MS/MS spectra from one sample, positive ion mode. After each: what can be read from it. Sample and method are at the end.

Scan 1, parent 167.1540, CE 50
64.9540:52 124.1122:51[C8H14N+ (loss of C2H5N)] 139.1230:87[C8H15N2+ (loss of C2H4)] 167.1543:999[C10H19N2+ precursor]
What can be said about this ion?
Ion formula C10H19N2+; adduct and structure open. Confidence 0.98. RT = 0.1 min

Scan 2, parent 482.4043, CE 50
57.0698:549[C4H9+] 59.0489:86[C3H7O+] 69.0703:68[C5H9+] 71.0853:400[C5H11+] 85.1013:152[C6H13+] 89.0596:999 133.0860:325 177.1136:103 227.2003:188[C14H27O2+]
Annotation?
Likely formula C25H52O7 ([M+NH4]+, ion C25H56NO7+). Confidence 0.96. RT = 0.8 min.
Chance of each structure for C25H52O7 [M+NH4]+: CCCCCCCCCCCCCOCCOCCOCCOCCOCCOCCO (0.30); CC(C)CCCCCCCCCCOCCOCCOCCOCCOCCOCCO (0.11); none of these (0.59)

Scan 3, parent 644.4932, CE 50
71.0856:312[C5H11+] 85.1016:168[C6H13+] 89.0596:999[C4H9O2+] 94.9112:69 133.0861:285[C6H13O3+] 372.7145:66 558.9893:67
What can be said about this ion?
Likely formula C32H66O11 ([M+NH4]+, ion C32H70NO11+). Likely class: Organooxygen compounds. Confidence 0.93. RT = 0.8 min.
Chance of each structure for C32H66O11 [M+NH4]+: CCCCCCCCCCCCOCCOCCOCCOCCOCCOCCOCCOCCOCCOCCO (0.53); none of these (0.47)

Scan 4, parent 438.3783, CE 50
57.0700:873[C4H9+] 71.0856:485[C5H11+] 89.0596:999 133.0866:580 176.0170:226 227.2013:469[C14H27O2+]
Identity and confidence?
Likely formula C23H48O6 ([M+NH4]+, ion C23H52NO6+). Likely class: Organooxygen compounds. Confidence 0.93. RT = 0.8 min.
Chance of each structure for C23H48O6 [M+NH4]+: 2-[2-[2-[2-(2-tridecoxyethoxy)ethoxy]ethoxy]ethoxy]ethanol, CCCCCCCCCCCCCOCCOCCOCCOCCOCCO (0.28); none of these (0.72)

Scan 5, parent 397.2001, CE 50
91.0540:41[C7H7+] 117.0704:23 119.0854:999[C9H11+]
Best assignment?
Ion formula C24H29O5+; adduct and structure open. Confidence 0.96. RT = 0.8 min.
Chance of each structure for C24H30O6 [M+H-H2O]+: Dimethyldibenzylidene sorbitol, Cc1ccc(C2OC3COC(c4ccc(C)c(C)c4)OC3C(C(O)CO)O2)cc1C (0.21); Cc1ccc(C)c(C2OC3COC(c4cc(C)ccc4C)OC3C(C(O)CO)O2)c1 (0.07); none of these (0.72)

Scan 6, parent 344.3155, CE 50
70.0652:351[C4H8N+] 77.0522:175 88.0756:971[C4H10NO+] 106.0861:999[C4H12NO2+]
Best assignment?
Ion formula C20H42NO3+; adduct and structure open. Likely class: Fatty Acyls. Confidence 1.00. RT = 0.8 min.
Chance of each structure for C20H41NO3 [M+H]+: N,N-bis(2-hydroxyethyl)hexadecanamide, CCCCCCCCCCCCCCCC(=O)N(CCO)CCO (0.22); none of these (0.78)

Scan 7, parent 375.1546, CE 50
227.0823:259[C13H11N2O2+] 227.1184:337[C14H15N2O+] 255.1120:999[C15H15N2O2+] 265.0970:248[C16H13N2O2+] 283.1084:596[C16H15N2O3+ (loss of C3H8O3)] 293.0926:257[C17H13N2O3+ (loss of C2H10O3)] 315.1336:273[C17H19N2O4+ (loss of C2H4O2)] 343.1318:248 375.1534:395[C19H23N2O6+ precursor]
Which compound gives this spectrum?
Likely formula C19H22N2O6 ([M+H]+, ion C19H23N2O6+). Confidence 0.92. RT = 0.8 min

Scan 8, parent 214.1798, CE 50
57.0698:585[C4H9+] 81.0701:602[C6H9+] 95.0852:999[C7H11+] 98.0593:630[C5H8NO+] 204.1374:611
What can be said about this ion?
Ion formula C12H24NO2+; adduct and structure open. Confidence 1.00. RT = 0.9 min.
Chance of each structure for C12H20O2 [M+NH4]+: Linalyl acetate, C=CC(C)(CCC=C(C)C)OC(C)=O (0.30); none of these (0.70)

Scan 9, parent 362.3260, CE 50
57.0698:115[C4H9+] 58.0650:32[C3H8N+] 70.0651:296[C4H8N+] 71.0855:38[C5H11+] 72.0807:26[C4H10N+] 84.0808:31[C5H10N+] 86.0965:37[C5H12N+] 88.0756:109[C4H10NO+] 102.0911:49[C5H12NO+] 132.1019:109[C6H14NO2+] 146.1176:98[C7H16NO2+] 212.2376:44[C14H30N+] 256.2634:230[C16H34NO+] 286.0904:23 287.0975:19 300.2896:562[C18H38NO2+ (loss of C2H6O2)] 302.1209:30 362.3262:999[C20H44NO4+ precursor]
What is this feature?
Ion formula C20H44NO4+; adduct and structure open. Confidence 1.00. RT = 0.9 min

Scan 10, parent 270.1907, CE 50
59.0492:999[C3H7O+] 89.0595:423[C4H9O2+] 103.0755:548[C5H11O2+]
What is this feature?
[M+NH4]+ of C11H24O6: 2,5,8,11,14-Pentaoxahexadecan-16-ol, COCCOCCOCCOCCOCCO. Likely class: Organooxygen compounds. Confidence 0.91. RT = 0.9 min.
Chance of each structure for C11H24O6 [M+NH4]+: 2,5,8,11,14-Pentaoxahexadecan-16-ol, COCCOCCOCCOCCOCCO (0.91); none of these (0.09)

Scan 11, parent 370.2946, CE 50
60.0808:120[C3H10N+] 83.1199:42 85.0283:999[C4H5O2+] 89.0600:109 248.2298:52 370.2976:93[C21H40NO4+ precursor]
Identity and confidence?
Ion formula C21H40NO4+; adduct and structure open. Confidence 0.99. RT = 0.9 min

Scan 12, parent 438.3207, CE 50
60.0808:236[C3H10N+] 66.9951:95 67.0543:163[C5H7+] 71.0859:82[C5H11+] 79.0544:133[C6H7+] 81.0696:103[C6H9+] 85.0284:999[C4H5O2+] 86.0965:108[C5H12N+] 89.0600:129 93.0700:183[C7H9+] 119.8473:91 200.2035:88 208.2030:99 302.7342:89 438.3215:257[C25H44NO5+ precursor]
Which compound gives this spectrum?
CAR 18:3;O, C25H43NO5, [M+H]+; acylcarnitine by its class-specific fragments. Only the carbons, unsaturation and extra oxygens of the chain are known. RT = 0.9 min

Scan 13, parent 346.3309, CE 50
57.0699:190[C4H9+] 70.0652:303[C4H8N+] 88.0756:292[C4H10NO+] 89.0600:236 102.0917:315[C5H12NO+] 133.0486:183 284.2952:420[C18H38NO+ (loss of C2H6O2)] 346.3315:999[C20H44NO3+ precursor]
What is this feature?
Ion formula C20H44NO3+; adduct and structure open. Confidence 1.00. RT = 0.9 min

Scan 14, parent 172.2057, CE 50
41.0385:72[C3H5+] 43.0543:142[C3H7+] 46.0650:383[C2H8N+] 57.0697:124[C4H9+] 67.0544:182 109.1014:138 172.2057:999[C11H26N+ precursor]
What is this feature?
Likely formula C11H25N ([M+H]+, ion C11H26N+). Confidence 0.73. RT = 1.0 min.
Chance of each structure for C11H25N [M+H]+: N,N-dimethylnonan-1-amine, CCCCCCCCCN(C)C (0.10); none of these (0.90)

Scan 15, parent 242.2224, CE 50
55.0542:60[C4H7+] 60.0558:134 60.9785:34 67.0542:77[C5H7+] 81.0697:49[C6H9+] 95.0857:73[C7H11+] 176.9081:36 200.1998:54[C12H26NO+ (loss of CH2N2)] 242.2225:999[C13H28N3O+ precursor]
Best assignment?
Likely formula C13H27N3O ([M+H]+, ion C13H28N3O+). Confidence 0.91. RT = 1.0 min.
Chance of each structure for C13H27N3O [M+H]+: pulchranin B, CCCCCCC(O)CC=CCCNC(=N)N (0.11); CC(=O)CCCCCCCCCCN=C(N)N (in silico) (0.05); N-(diaminomethylidene)dodecanamide, CCCCCCCCCCCC(=O)N=C(N)N (0.04); none of these (0.80)

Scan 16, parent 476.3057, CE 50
89.0598:999[C4H9O2+] 98.0954:503 133.0868:580[C6H13O3+] 318.8318:511
Best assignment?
Ion formula C20H46NO11+; adduct and structure open. Likely class: Organooxygen compounds. Confidence 0.93. RT = 1.4 min

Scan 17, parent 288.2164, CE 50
85.0284:999[C4H5O2+] 88.0758:172[C4H10NO+] 124.0703:156 130.8589:156 288.2169:216[C15H30NO4+ precursor]
Best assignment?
Ion formula C15H30NO4+; adduct and structure open. Confidence 0.95. RT = 1.5 min

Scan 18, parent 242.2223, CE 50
55.0542:72[C4H7+] 60.0555:124 67.0542:86[C5H7+] 69.0698:36[C5H9+] 81.0696:78[C6H9+] 83.0854:46[C6H11+] 91.0892:23 95.0854:99[C7H11+] 109.0028:21 109.1007:27[C8H13+] 200.2012:53[C12H26NO+ (loss of CH2N2)] 242.2224:999[C13H28N3O+ precursor]
Best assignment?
Ion formula C13H28N3O+; adduct and structure open. Confidence 0.99. RT = 1.5 min

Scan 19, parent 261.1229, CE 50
58.0651:537[C3H8N+] 59.0728:241 74.9531:121 85.0286:464[C4H5O2+] 86.0317:224 117.9938:97 130.0651:274[C9H8N+] 158.0600:273[C10H8NO+] 166.1404:112 261.1236:999[C14H17N2O3+ precursor]
Best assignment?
Ion formula C14H17N2O3+; adduct and structure open. Confidence 0.99. RT = 1.6 min

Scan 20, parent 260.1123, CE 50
60.0808:90[C3H10N+] 71.0854:33 85.0283:999[C4H5O2+] 139.9682:32 201.1119:61[C10H17O4+ (loss of CHNO2)]
Annotation?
Ion formula C11H18NO6+; adduct and structure open. Confidence 0.99. RT = 1.6 min

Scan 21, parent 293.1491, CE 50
58.0653:142[C3H8N+] 59.0729:77 60.0808:175[C3H10N+] 72.0978:51 87.0442:129[C4H7O2+] 146.0603:128[C9H8NO+] 148.0393:999[C8H6NO2+] 174.0553:52[C10H8NO2+] 184.0393:80 216.0642:61 234.0760:62[C12H12NO4+ (loss of C3H9N)] 293.1489:318[C15H21N2O4+ precursor]
Best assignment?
Ion formula C15H21N2O4+; adduct and structure open. Confidence 0.98. RT = 1.6 min

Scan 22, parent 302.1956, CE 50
62.0604:51[C2H8NO+] 81.0699:176[C6H9+] 84.0812:106[C5H10N+] 102.0912:999[C5H12NO+] 123.1165:229[C9H15+] 302.1955:157[C15H28NO5+ precursor]
Which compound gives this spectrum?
Ion formula C15H28NO5+; adduct and structure open. Confidence 1.00. RT = 2.1 min

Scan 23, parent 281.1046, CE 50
60.0806:591[C3H10N+] 117.0566:109[C8H7N+•] 152.0259:206[C8H7ClN+] 180.0210:999[C9H7ClNO+] 222.0320:462[C11H9ClNO2+ (loss of C3H9N)]
Identity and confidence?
Ion formula C14H18ClN2O2+; adduct and structure open. Confidence 1.00. RT = 2.3 min

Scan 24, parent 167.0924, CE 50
81.0448:999[C4H5N2+ (loss of C3H6N2O)] 82.9400:351 99.9799:365 122.0715:726[C6H8N3+ (loss of CH3NO)] 139.0980:629[C6H11N4+ (loss of CO)] 167.0925:892[C7H11N4O+ precursor]
Identity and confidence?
Likely formula C7H10N4O ([M+H]+, ion C7H11N4O+). Confidence 0.91. RT = 2.8 min.
Chance of each structure for C7H10N4O [M+H]+: 4-amino-5-formamidomethyl-2-methylpyrimidine, Cc1ncc(CNC=O)c(N)n1 (0.41); Cc1cnc(CNC=O)nc1N (in silico) (0.07); none of these (0.52)

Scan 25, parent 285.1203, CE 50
58.9470:223 86.0965:999[C5H12N+] 198.0522:827[C10H9NNaO2+ (loss of C4H9NO)] 233.1998:237 242.8163:284 250.1686:232
Annotation?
Ion formula C14H18N2NaO3+; adduct and structure open. This ion alone may not settle the call. Confidence 0.98. RT = 3.1 min

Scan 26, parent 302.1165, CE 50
60.0809:312[C3H10N+] 95.0607:207[C5H7N2+] 125.0167:369[C5H5N2S+] 126.0254:144[C5H6N2S+•] 139.0322:720[C6H7N2S+] 167.0273:535[C7H7N2OS+] 199.0533:999[C8H11N2O2S+] 258.1268:574[C11H20N3O2S+ (loss of CO2)]
Annotation?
Likely formula C12H19N3O4S ([M+H]+, ion C12H20N3O4S+). Likely class: Carboxylic acids and derivatives. Confidence 0.75. RT = 4.8 min.
Chance of each structure for C12H19N3O4S [M+H]+: COC(=O)CSc1ncc(CC(C(=O)[O-])[N+](C)(C)C)[nH]1 (in silico) (0.20); none of these (0.80)

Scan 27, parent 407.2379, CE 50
85.0282:999[C4H5O2+] 94.0940:173 174.0586:161 204.1234:642[C9H18NO4+] 359.6952:167
Annotation?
Ion formula C18H35N2O8+; adduct and structure open. This ion alone may not settle the call. Confidence 0.91. RT = 5.1 min

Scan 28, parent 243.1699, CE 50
58.0652:703[C3H8N+] 197.1653:999[C11H21N2O+ (loss of CH2O2)] 226.2534:872 243.1711:666[C12H23N2O3+ precursor]
Which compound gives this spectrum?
Ion formula C12H23N2O3+; adduct and structure open. Likely class: Carboxylic acids and derivatives. Confidence 0.92. RT = 5.2 min

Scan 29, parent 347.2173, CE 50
60.0810:146[C3H10N+] 85.0284:999[C4H5O2+] 92.9337:162 93.8948:166 150.8617:149 200.7637:161 204.1231:796[C9H18NO4+] 230.2598:177
Annotation?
Ion formula C16H31N2O6+; adduct and structure open. Confidence 0.98. RT = 5.4 min

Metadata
Sample origin: Homo sapiens (uninfected)
Mass spectrometer: Thermo Orbitrap Exploris 240
Time: 8 h
Health: uninfected
Material: red blood cells
Dose: 41 µM
Sample: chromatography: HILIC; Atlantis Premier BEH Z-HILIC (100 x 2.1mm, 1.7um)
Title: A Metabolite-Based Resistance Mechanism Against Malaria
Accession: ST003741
